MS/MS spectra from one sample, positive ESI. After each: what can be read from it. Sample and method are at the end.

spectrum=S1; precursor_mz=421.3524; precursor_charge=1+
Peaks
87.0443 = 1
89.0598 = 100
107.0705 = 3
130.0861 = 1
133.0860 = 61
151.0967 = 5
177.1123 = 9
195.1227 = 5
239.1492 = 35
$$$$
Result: Ion C23H49O6+, likely [M+H]+ of C23H48O6; structure open. Retention time: 6.2 min.
Structure candidates for C23H48O6 [M+H]+, most likely first: 2-[2-[2-[2-(2-tridecoxyethoxy)ethoxy]ethoxy]ethoxy]ethanol, CCCCCCCCCCCCCOCCOCCOCCOCCOCCO 0.16 | CCCCCCCCCCCC(C)OCCOCCOCCOCCOCCO (in silico) 0.08 | something else 0.76
Peak assignments: 151.0967: C6H15O4+ | 195.1227: C8H19O5+ | 239.1492: C10H23O6+

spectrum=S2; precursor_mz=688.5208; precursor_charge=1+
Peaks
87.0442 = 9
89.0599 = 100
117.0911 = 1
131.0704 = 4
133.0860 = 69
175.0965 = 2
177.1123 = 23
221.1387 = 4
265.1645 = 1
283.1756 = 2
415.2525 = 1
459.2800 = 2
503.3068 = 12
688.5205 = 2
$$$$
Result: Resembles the [M+NH4]+ spectrum of Polidocanol (CCCCCCCCCCCCOCCOCCOCCOCCOCCOCCOCCOCCOCCO, m/z 600.4681); the precursor differs by +C4H8O2. That gives C34H70O12 ([M+NH4]+). The scaffold is a hypothesis. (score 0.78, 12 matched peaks). Retention time: 5.5 min.
Peak assignments: 87.0442: C4H7O2+ | 89.0599: C4H9O2+ | 117.0911: C6H13O2+ | 131.0704: C6H11O3+ | 133.0860: C6H13O3+ | 175.0965: C8H15O4+ | 177.1123: C8H17O4+ | 221.1387: C10H21O5+ | 265.1645: C12H25O6+ | 283.1756: C12H27O7+ | 459.2800: C20H43O11+ | 503.3068: C22H47O12+ | 688.5205: C34H74NO12+ (precursor)

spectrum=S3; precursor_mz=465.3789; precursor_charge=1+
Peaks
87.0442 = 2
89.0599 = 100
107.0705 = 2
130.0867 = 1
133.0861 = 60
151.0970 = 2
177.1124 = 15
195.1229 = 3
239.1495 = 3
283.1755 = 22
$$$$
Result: Ion C25H53O7+, likely [M+H]+ of C25H52O7; structure open. Likely class: Organooxygen compounds. Retention time: 6.1 min.
Structure candidates for C25H52O7 [M+H]+, most likely first: CCCCCCCCCCCCCOCCOCCOCCOCCOCCOCCO 0.18 | CCCCCCCCCCCC(C)OCCOCCOCCOCCOCCOCCO (in silico) 0.09 | something else 0.73
Peak assignments: 283.1755: C12H27O7+

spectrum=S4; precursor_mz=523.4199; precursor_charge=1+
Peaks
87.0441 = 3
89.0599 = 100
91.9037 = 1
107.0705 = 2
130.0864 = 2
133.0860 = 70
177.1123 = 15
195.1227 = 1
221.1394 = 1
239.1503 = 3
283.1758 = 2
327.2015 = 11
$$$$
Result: Ion C28H59O8+, likely [M+H]+ of C28H58O8; structure open. Retention time: 6.6 min.
Structure candidates for C28H58O8 [M+H]+, most likely first: CCCCCCCCCCCCCCOCCOCCOCCOCCOCCOCCOCCO 0.40 | CCCCCCCCCCCCC(C)OCCOCCOCCOCCOCCOCCOCCO (in silico) 0.04 | something else 0.56
Peak assignments: 327.2015: C14H31O8+

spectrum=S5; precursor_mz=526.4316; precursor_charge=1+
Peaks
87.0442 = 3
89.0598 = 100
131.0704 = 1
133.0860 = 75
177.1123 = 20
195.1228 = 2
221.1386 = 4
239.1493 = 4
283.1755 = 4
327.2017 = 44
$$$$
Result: Ion C27H60NO8+, likely [M+NH4]+ of C27H56O8; structure open. Likely class: Organooxygen compounds. Retention time: 6.1 min.
Structure candidates for C27H56O8 [M+NH4]+, most likely first: CCCCCCCCCCCCCOCCOCCOCCOCCOCCOCCOCCO 0.19 | CCCCCCCCCCCC(C)OCCOCCOCCOCCOCCOCCOCCO (in silico) 0.10 | something else 0.71
Peak assignments: 327.2017: C14H31O8+

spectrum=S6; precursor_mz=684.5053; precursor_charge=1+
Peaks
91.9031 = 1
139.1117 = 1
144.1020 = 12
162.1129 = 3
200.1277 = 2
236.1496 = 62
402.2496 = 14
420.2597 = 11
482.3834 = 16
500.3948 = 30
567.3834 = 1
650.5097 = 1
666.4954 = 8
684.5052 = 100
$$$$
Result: Ion C38H70NO9+; neutral C38H69NO9, RDBE 5; structure open. Retention time: 6.6 min.
Peak assignments: 144.1020: C7H14NO2+ | 162.1129: C7H16NO3+ | 236.1496: C10H22NO5+ | 402.2496: C20H36NO7+ | 420.2597: C20H38NO8+ | 482.3834: C28H52NO5+ | 500.3948: C28H54NO6+ | 666.4954: C38H68NO8+ (H2O lost) | 684.5052: C38H70NO9+ (precursor)

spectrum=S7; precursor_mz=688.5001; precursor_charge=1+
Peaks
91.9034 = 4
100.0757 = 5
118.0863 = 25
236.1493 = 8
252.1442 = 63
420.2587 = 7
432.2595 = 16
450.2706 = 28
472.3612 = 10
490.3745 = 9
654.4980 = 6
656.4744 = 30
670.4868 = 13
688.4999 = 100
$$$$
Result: Best formula C37H69NO10 as [M+H]+; not identified further. Retention time: 6.5 min.
Peak assignments: 100.0757: C5H10NO+ | 118.0863: C5H12NO2+ | 236.1493: C10H22NO5+ | 252.1442: C10H22NO6+ | 420.2587: C20H38NO8+ | 432.2595: C21H38NO8+ | 450.2706: C21H40NO9+ | 490.3745: C26H52NO7+ | 656.4744: C36H66NO9+ (CH4O lost) | 688.4999: C37H70NO10+ (precursor)

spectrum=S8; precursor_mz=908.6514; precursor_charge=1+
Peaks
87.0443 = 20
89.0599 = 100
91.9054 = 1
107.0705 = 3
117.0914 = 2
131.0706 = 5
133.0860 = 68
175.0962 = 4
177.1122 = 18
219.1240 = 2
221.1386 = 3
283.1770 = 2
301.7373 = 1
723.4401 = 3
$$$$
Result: Ion C44H94NO17+, likely [M+NH4]+ of C44H90O17; structure open. Retention time: 5.4 min.
Structure candidates for C44H90O17 [M+NH4]+, most likely first: CCCCCCCCCCCCOCCOCCOCCOCCOCCOCCOCCOCCOCCOCCOCCOCCOCCOCCOCCOCCO 0.30 | something else 0.70
Peak assignments: 87.0443: C4H7O2+ | 89.0599: C4H9O2+ | 131.0706: C6H11O3+ | 133.0860: C6H13O3+ | 177.1122: C8H17O4+

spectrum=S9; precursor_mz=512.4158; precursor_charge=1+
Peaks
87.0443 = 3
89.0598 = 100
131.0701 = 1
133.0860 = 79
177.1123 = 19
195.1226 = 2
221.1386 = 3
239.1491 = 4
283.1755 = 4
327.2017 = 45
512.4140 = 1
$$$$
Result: Ion C26H58NO8+, likely [M+NH4]+ of C26H54O8; structure open. Retention time: 5.6 min.
Structure candidates for C26H54O8 [M+NH4]+, most likely first: Dodecylheptaglycol, CCCCCCCCCCCCOCCOCCOCCOCCOCCOCCOCCO 0.30 | CCCCCCCCCCC(C)OCCOCCOCCOCCOCCOCCOCCO (in silico) 0.05 | something else 0.65
Peak assignments: 89.0598: C4H9O2+ | 133.0860: C6H13O3+ | 177.1123: C8H17O4+ | 283.1755: C12H27O7+ | 327.2017: C14H31O8+ | 512.4140: C26H58NO8+ (precursor)

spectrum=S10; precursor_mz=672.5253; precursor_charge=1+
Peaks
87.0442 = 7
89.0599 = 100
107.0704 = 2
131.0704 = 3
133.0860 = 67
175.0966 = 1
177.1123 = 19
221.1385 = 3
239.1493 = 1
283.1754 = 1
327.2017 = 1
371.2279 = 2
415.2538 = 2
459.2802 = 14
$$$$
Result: Ion C34H74NO11+, likely [M+NH4]+ of C34H70O11; structure open. Likely class: Organooxygen compounds. Retention time: 6.4 min.
Structure candidates for C34H70O11 [M+NH4]+, most likely first: CCCCCCCCCCCCCCOCCOCCOCCOCCOCCOCCOCCOCCOCCOCCO 0.28 | CCCCCCCCCCCCC(C)OCCOCCOCCOCCOCCOCCOCCOCCOCCOCCO (in silico) 0.05 | something else 0.67
Peak assignments: 87.0442: C4H7O2+ | 89.0599: C4H9O2+ | 133.0860: C6H13O3+ | 177.1123: C8H17O4+ | 459.2802: C20H43O11+

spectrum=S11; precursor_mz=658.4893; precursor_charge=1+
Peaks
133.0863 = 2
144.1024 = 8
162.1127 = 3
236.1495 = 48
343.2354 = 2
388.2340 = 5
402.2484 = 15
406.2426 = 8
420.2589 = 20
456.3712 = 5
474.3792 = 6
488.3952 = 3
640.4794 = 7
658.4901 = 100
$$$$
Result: Best formula C36H67NO9 as [M+H]+; not identified further. Retention time: 6.4 min.
Peak assignments: 144.1024: C7H14NO2+ | 162.1127: C7H16NO3+ | 236.1495: C10H22NO5+ | 388.2340: C19H34NO7+ | 402.2484: C20H36NO7+ | 406.2426: C19H36NO8+ | 420.2589: C20H38NO8+ | 474.3792: C26H52NO6+ | 488.3952: C27H54NO6+ | 640.4794: C36H66NO8+ (H2O lost) | 658.4901: C36H68NO9+ (precursor)

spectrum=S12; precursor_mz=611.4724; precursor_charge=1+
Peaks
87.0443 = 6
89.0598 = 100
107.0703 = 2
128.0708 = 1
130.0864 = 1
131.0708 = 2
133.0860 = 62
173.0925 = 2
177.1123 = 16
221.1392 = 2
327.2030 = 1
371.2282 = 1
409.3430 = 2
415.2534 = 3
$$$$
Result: Ion C32H67O10+, likely [M+H]+ of C32H66O10; structure open. Retention time: 6.5 min.
Structure candidates for C32H66O10 [M+H]+, most likely first: CCCCCCCCCCCCCCOCCOCCOCCOCCOCCOCCOCCOCCOCCO 0.28 | something else 0.72
Peak assignments: 87.0443: C4H7O2+ | 89.0598: C4H9O2+ | 133.0860: C6H13O3+ | 177.1123: C8H17O4+

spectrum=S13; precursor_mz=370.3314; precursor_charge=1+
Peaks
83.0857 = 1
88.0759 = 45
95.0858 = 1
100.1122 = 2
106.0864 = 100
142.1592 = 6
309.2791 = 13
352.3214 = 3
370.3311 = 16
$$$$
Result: [M+H]+ of FA 18:1 amide of diethanolamine, C22H43NO3. Retention time: 6.1 min.
Peak assignments: 88.0759: C4H10NO+ | 106.0864: C4H12NO2+ | 142.1592: C9H20N+ | 309.2791: C20H37O2+ (C2H7NO lost) | 370.3311: C22H44NO3+ (precursor)

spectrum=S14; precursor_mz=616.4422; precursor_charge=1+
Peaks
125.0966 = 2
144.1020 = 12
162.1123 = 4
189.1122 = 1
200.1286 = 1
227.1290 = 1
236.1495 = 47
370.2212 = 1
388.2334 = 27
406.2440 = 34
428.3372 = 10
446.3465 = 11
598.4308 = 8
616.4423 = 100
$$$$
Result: Ion formula probably C33H62NO9+. Another ion of the same compound would help confirm this. Retention time: 5.3 min.
Peak assignments: 144.1020: C7H14NO2+ | 162.1123: C7H16NO3+ | 236.1495: C10H22NO5+ | 388.2334: C19H34NO7+ | 406.2440: C19H36NO8+ | 428.3372: C24H46NO5+ | 446.3465: C24H48NO6+ | 598.4308: C33H60NO8+ (H2O lost) | 616.4423: C33H62NO9+ (precursor)

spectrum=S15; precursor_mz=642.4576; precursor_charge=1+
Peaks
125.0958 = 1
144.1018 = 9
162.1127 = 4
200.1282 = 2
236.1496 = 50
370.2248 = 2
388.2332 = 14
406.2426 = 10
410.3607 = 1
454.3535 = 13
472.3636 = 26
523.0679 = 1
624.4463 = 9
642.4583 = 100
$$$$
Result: Best formula C35H63NO9 as [M+H]+; not identified further. Retention time: 5.6 min.
Peak assignments: 144.1018: C7H14NO2+ | 162.1127: C7H16NO3+ | 236.1496: C10H22NO5+ | 388.2332: C19H34NO7+ | 406.2426: C19H36NO8+ | 454.3535: C26H48NO5+ | 472.3636: C26H50NO6+ | 624.4463: C35H62NO8+ (H2O lost) | 642.4583: C35H64NO9+ (precursor)

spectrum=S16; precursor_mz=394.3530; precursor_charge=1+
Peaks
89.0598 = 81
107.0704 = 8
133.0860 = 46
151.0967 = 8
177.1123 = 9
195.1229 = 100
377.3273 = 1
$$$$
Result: Ion C21H48NO5+, likely [M+NH4]+ of C21H44O5; structure open. Retention time: 6.2 min.
Structure candidates for C21H44O5 [M+NH4]+, most likely first: 2-[2-[2-(2-tridecoxyethoxy)ethoxy]ethoxy]ethanol, CCCCCCCCCCCCCOCCOCCOCCOCCO 0.13 | 2-[2-[2-(2-tridecan-7-yloxyethoxy)ethoxy]ethoxy]ethanol, CCCCCCC(CCCCCC)OCCOCCOCCOCCO 0.06 | CCCCCCCCCCCC(C)OCCOCCOCCOCCO (in silico) 0.04 | something else 0.77
Peak assignments: 107.0704: C4H11O3+ | 151.0967: C6H15O4+ | 195.1229: C8H19O5+

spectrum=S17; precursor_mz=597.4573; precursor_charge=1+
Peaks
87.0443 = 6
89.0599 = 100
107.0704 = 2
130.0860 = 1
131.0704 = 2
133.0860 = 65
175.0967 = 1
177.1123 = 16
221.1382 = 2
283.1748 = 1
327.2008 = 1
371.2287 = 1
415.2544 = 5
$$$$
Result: Ion C31H65O10+, likely [M+H]+ of C31H64O10; structure open. Retention time: 6.0 min.
Structure candidates for C31H64O10 [M+H]+, most likely first: CCCCCCCCCCCCCOCCOCCOCCOCCOCCOCCOCCOCCOCCO 0.15 | something else 0.85
Peak assignments: 87.0443: C4H7O2+ | 89.0599: C4H9O2+ | 133.0860: C6H13O3+ | 177.1123: C8H17O4+ | 415.2544: C18H39O10+

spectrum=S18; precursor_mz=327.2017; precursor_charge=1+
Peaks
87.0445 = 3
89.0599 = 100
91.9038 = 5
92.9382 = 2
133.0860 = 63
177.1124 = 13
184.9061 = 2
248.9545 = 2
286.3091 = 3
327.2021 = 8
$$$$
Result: [M+H]+ of C14H30O8: heptaethylene glycol, OCCOCCOCCOCCOCCOCCOCCO, or an isomer much like it. Likely class: Organooxygen compounds. Retention time: 6.1 min.
Structure candidates for C14H30O8 [M+H]+, most likely first: heptaethylene glycol, OCCOCCOCCOCCOCCOCCOCCO 0.24 | something else 0.76
Peak assignments: 89.0599: C4H9O2+ | 133.0860: C6H13O3+ | 177.1124: C8H17O4+ | 327.2021: C14H31O8+ (precursor)

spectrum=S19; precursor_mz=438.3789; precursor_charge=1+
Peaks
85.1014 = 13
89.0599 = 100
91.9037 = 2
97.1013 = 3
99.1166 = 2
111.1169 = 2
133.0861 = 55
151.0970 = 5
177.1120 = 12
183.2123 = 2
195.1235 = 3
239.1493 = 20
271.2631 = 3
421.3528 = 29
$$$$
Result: Ion C23H52NO6+, likely [M+NH4]+ of C23H48O6; structure open. Retention time: 6.4 min.
Structure candidates for C23H48O6 [M+NH4]+, most likely first: 2-[2-[2-[2-(2-tridecoxyethoxy)ethoxy]ethoxy]ethoxy]ethanol, CCCCCCCCCCCCCOCCOCCOCCOCCOCCO 0.30 | something else 0.70
Peak assignments: 85.1014: C6H13+ | 151.0970: C6H15O4+ | 239.1493: C10H23O6+ | 421.3528: C23H49O6+ (NH3 lost)

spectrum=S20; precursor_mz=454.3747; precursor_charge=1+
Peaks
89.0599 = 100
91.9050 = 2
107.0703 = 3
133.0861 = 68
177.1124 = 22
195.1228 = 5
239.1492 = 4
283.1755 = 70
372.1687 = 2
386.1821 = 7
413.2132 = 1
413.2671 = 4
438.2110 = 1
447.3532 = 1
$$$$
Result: Ion C23H52NO7+, likely [M+NH4]+ of C23H48O7; structure open. Retention time: 5.2 min.
Structure candidates for C23H48O7 [M+NH4]+, most likely first: CCCCCCCCCCCOCCOCCOCCOCCOCCOCCO 0.13 | CCCCCCCCCC(C)OCCOCCOCCOCCOCCOCCO (in silico) 0.11 | CCCCCCC(CCCC)OCCOCCOCCOCCOCCOCCO 0.03 | CCCCCCCCC(CC)OCCOCCOCCOCCOCCOCCO (in silico) 0.03 | something else 0.70
Peak assignments: 89.0599: C4H9O2+ | 133.0861: C6H13O3+ | 177.1124: C8H17O4+ | 195.1228: C8H19O5+ | 239.1492: C10H23O6+ | 283.1755: C12H27O7+

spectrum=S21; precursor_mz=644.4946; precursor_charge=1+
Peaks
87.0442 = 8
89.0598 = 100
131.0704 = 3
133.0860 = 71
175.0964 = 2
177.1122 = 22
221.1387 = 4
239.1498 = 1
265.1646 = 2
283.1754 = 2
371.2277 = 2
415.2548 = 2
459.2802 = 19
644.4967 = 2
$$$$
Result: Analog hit: Polidocanol | CCCCCCCCCCCCOCCOCCOCCOCCOCCOCCOCCOCCOCCO | [M+NH4]+ | delta +44.0262 | +C2H4O. That gives C32H66O11 ([M+NH4]+). The scaffold is a hypothesis. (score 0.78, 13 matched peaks). Retention time: 5.5 min.
Peak assignments: 87.0442: C4H7O2+ | 89.0598: C4H9O2+ | 131.0704: C6H11O3+ | 133.0860: C6H13O3+ | 175.0964: C8H15O4+ | 177.1122: C8H17O4+ | 221.1387: C10H21O5+ | 239.1498: C10H23O6+ | 265.1646: C12H25O6+ | 283.1754: C12H27O7+ | 371.2277: C16H35O9+ | 415.2548: C18H39O10+ | 459.2802: C20H43O11+ | 644.4967: C32H70NO11+ (precursor)

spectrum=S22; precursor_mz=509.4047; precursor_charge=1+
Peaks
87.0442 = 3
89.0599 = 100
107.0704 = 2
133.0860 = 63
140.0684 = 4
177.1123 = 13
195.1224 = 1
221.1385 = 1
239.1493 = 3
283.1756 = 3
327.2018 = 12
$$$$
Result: Ion C27H57O8+, likely [M+H]+ of C27H56O8; structure open. Retention time: 6.1 min.
Structure candidates for C27H56O8 [M+H]+, most likely first: CCCCCCCCCCCCCOCCOCCOCCOCCOCCOCCOCCO 0.17 | CCCCCCCCCCCC(C)OCCOCCOCCOCCOCCOCCOCCO (in silico) 0.08 | CC(C)CCCCCCCCCCOCCOCCOCCOCCOCCOCCOCCO 0.04 | something else 0.71
Peak assignments: 327.2018: C14H31O8+

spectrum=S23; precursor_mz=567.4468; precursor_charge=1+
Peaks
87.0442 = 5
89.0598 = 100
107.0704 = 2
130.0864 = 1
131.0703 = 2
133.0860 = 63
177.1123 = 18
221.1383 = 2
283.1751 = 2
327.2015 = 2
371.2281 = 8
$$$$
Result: Ion C30H63O9+, likely [M+H]+ of C30H62O9; structure open. Retention time: 6.6 min.
Structure candidates for C30H62O9 [M+H]+, most likely first: CCCCCCCCCCCCCCOCCOCCOCCOCCOCCOCCOCCOCCO 0.30 | something else 0.70
Peak assignments: 87.0442: C4H7O2+ | 89.0598: C4H9O2+ | 133.0860: C6H13O3+ | 177.1123: C8H17O4+ | 371.2281: C16H35O9+

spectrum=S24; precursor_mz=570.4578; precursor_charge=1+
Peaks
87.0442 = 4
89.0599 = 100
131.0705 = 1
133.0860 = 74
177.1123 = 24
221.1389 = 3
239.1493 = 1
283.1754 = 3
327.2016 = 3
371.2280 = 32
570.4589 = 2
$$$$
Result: Ion C29H64NO9+, likely [M+NH4]+ of C29H60O9; structure open. Likely class: Organooxygen compounds. Retention time: 6.1 min.
Structure candidates for C29H60O9 [M+NH4]+, most likely first: CCCCCCCCCCCC(C)OCCOCCOCCOCCOCCOCCOCCOCCO 0.26 | CCCCCCCCCCCCCOCCOCCOCCOCCOCCOCCOCCOCCO 0.14 | CCCCCCCCCCC(CC)OCCOCCOCCOCCOCCOCCOCCOCCO (in silico) 0.04 | CCCCCCC(CCCCCC)OCCOCCOCCOCCOCCOCCOCCOCCO (in silico) 0.03 | something else 0.53
Peak assignments: 87.0442: C4H7O2+ | 89.0599: C4H9O2+ | 133.0860: C6H13O3+ | 177.1123: C8H17O4+ | 371.2280: C16H35O9+ | 570.4589: C29H64NO9+ (precursor)

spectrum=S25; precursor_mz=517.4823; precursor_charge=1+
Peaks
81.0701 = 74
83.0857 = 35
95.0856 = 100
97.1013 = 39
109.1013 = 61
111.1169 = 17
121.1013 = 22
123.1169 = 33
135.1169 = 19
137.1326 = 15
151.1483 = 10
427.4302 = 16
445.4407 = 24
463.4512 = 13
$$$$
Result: Ion C31H65O5+, likely [M+H]+ of C31H64O5; structure open. Retention time: 5.9 min.
Peak assignments: 81.0701: C6H9+ | 83.0857: C6H11+ | 95.0856: C7H11+ | 97.1013: C7H13+ | 109.1013: C8H13+ | 111.1169: C8H15+ | 121.1013: C9H13+ | 123.1169: C9H15+ | 135.1169: C10H15+ | 137.1326: C10H17+ | 151.1483: C11H19+ | 427.4302: C31H55+ (H10O5 lost) | 445.4407: C31H57O+ (H8O4 lost) | 463.4512: C31H59O2+ (3 H2O lost)

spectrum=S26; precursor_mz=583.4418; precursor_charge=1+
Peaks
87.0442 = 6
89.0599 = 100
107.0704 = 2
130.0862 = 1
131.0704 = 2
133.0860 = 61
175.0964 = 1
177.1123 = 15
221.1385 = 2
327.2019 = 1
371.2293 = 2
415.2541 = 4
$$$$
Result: [M+H]+ of C30H62O10: Polidocanol, CCCCCCCCCCCCOCCOCCOCCOCCOCCOCCOCCOCCOCCO, or an isomer much like it. Retention time: 5.6 min.
Structure candidates for C30H62O10 [M+H]+, most likely first: Polidocanol, CCCCCCCCCCCCOCCOCCOCCOCCOCCOCCOCCOCCOCCO 0.94 | something else 0.06
Peak assignments: 87.0442: C4H7O2+ | 89.0599: C4H9O2+ | 133.0860: C6H13O3+ | 177.1123: C8H17O4+

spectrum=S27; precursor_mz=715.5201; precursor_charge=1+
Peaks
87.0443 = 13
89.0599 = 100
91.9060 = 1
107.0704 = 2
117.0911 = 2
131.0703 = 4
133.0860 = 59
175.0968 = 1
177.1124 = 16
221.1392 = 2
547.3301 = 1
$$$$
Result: Composition C36H75O13+; not identified further. Retention time: 5.5 min.
Peak assignments: 87.0443: C4H7O2+ | 89.0599: C4H9O2+ | 133.0860: C6H13O3+ | 177.1124: C8H17O4+

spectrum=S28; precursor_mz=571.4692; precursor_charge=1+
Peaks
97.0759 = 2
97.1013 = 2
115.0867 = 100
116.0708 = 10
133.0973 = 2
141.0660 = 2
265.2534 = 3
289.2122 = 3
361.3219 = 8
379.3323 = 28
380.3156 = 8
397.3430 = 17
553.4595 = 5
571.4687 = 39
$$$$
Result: Ion C32H63N2O6+, likely [M+H]+ of C32H62N2O6; structure open. Likely class: Carboxylic acids and derivatives. Retention time: 5.7 min.
Peak assignments: 115.0867: C5H11N2O+ | 116.0708: C5H10NO2+ | 379.3323: C23H43N2O2+ | 380.3156: C23H42NO3+ | 397.3430: C23H45N2O3+ | 553.4595: C32H61N2O5+ (H2O lost) | 571.4687: C32H63N2O6+ (precursor)

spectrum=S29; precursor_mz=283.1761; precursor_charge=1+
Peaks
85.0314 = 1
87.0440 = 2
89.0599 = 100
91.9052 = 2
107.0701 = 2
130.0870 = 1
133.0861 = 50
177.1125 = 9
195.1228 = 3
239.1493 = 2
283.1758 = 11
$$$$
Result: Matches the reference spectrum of Hexaethylene glycol. Formula C12H26O7, ion [M+H]+, structure OCCOCCOCCOCCOCCOCCO. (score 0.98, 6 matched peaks). Retention time: 6.1 min.
Peak assignments: 87.0440: C4H7O2+ | 89.0599: C4H9O2+ (piece *CCOCCO) | 133.0861: C6H13O3+ (piece *CCOCCOCCO) | 177.1125: C8H17O4+ (piece *CCOCCOCCOCCO) | 195.1228: C8H19O5+ (piece *OCCOCCOCCOCCO) | 239.1493: C10H23O6+ (C2H4O lost) | 283.1758: C12H27O7+ (precursor)

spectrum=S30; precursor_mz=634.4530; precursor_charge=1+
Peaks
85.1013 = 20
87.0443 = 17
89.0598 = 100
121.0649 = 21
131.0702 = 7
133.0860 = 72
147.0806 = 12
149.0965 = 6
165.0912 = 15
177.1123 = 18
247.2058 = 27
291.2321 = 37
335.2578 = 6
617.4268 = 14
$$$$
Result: C33H60O10, seen as [M+NH4]+. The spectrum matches Nonoxynol-9, C(CCCC)CCCCc1ccc(OCCOCCOCCOCCOCCOCCOCCOCCOCCO)cc1 (MSI level 2). Retention time: 5.5 min.
Peak assignments: 85.1013: C6H13+ (piece *CCCCCC) | 87.0443: C4H7O2+ | 89.0598: C4H9O2+ (piece *CCOCCO) | 121.0649: C8H9O+ | 131.0702: C6H11O3+ | 133.0860: C6H13O3+ (piece *CCOCCOCCO) | 147.0806: C10H11O+ | 149.0965: C10H13O+ | 165.0912: C10H13O2+ | 177.1123: C8H17O4+ (piece *CCOCCOCCOCCO) | 247.2058: C17H27O+ (piece *CCOc1ccc(CCCCCCCCC)cc1) | 291.2321: C19H31O2+ (piece *CCOCCOc1ccc(CCCCCCCCC)cc1) | 335.2578: C21H35O3+ (piece *CCOCCOCCOc1ccc(CCCCCCCCC)cc1) | 617.4268: C33H61O10+ (NH3 lost)

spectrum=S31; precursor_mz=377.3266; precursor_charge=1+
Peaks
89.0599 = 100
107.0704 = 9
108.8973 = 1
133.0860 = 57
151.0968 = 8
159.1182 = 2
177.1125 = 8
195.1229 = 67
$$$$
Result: Ion C21H45O5+, likely [M+H]+ of C21H44O5; structure open. Retention time: 6.2 min.
Structure candidates for C21H44O5 [M+H]+, most likely first: 2-[2-[2-(2-tridecoxyethoxy)ethoxy]ethoxy]ethanol, CCCCCCCCCCCCCOCCOCCOCCOCCO 0.46 | 2-[2-[2-[2-(11-methyldodecoxy)ethoxy]ethoxy]ethoxy]ethanol, CC(C)CCCCCCCCCCOCCOCCOCCOCCO 0.03 | something else 0.51
Peak assignments: 107.0704: C4H11O3+ | 151.0968: C6H15O4+ | 195.1229: C8H19O5+

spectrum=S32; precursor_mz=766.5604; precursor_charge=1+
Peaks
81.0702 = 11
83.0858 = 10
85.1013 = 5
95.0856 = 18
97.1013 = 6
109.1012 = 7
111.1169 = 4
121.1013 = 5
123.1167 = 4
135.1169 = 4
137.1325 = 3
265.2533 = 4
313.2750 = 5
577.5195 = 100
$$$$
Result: phosphatidylglycerol (or its isomer BMP); PG 34:1; C40H77O10P; [M+NH4]+. Sum composition; the individual chains are not resolved. Retention time: 6.3 min.
Peak assignments: 81.0702: C6H9+ | 83.0858: C6H11+ | 85.1013: C6H13+ | 95.0856: C7H11+ | 97.1013: C7H13+ | 109.1012: C8H13+ | 121.1013: C9H13+ | 313.2750: C19H37O3+ | 577.5195: C37H69O4+

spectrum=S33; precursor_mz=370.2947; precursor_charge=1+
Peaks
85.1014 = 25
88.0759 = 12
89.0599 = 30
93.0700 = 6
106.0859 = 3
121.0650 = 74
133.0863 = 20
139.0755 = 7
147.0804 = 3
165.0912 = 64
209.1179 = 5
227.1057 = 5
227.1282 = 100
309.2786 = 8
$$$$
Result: Ion C21H40NO4+, likely [M+NH4]+ of C21H36O4; structure open. Retention time: 5.7 min.
Structure candidates for C21H36O4 [M+NH4]+, most likely first: CCCCCCC(C)(C)c1ccc(OCCOCCOCCO)cc1 0.29 | something else 0.71
Peak assignments: 85.1014: C6H13+ | 93.0700: C7H9+ | 121.0650: C8H9O+ | 139.0755: C8H11O2+ | 165.0912: C10H13O2+ | 227.1282: C12H19O4+ | 309.2786: C20H37O2+ (CH3NO2 lost)

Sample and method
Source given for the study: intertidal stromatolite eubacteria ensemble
Acquired on: Q Exactive
Preparation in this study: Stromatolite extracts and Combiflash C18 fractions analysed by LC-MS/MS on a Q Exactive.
Sample metadata: setting: intertidal pool
Project: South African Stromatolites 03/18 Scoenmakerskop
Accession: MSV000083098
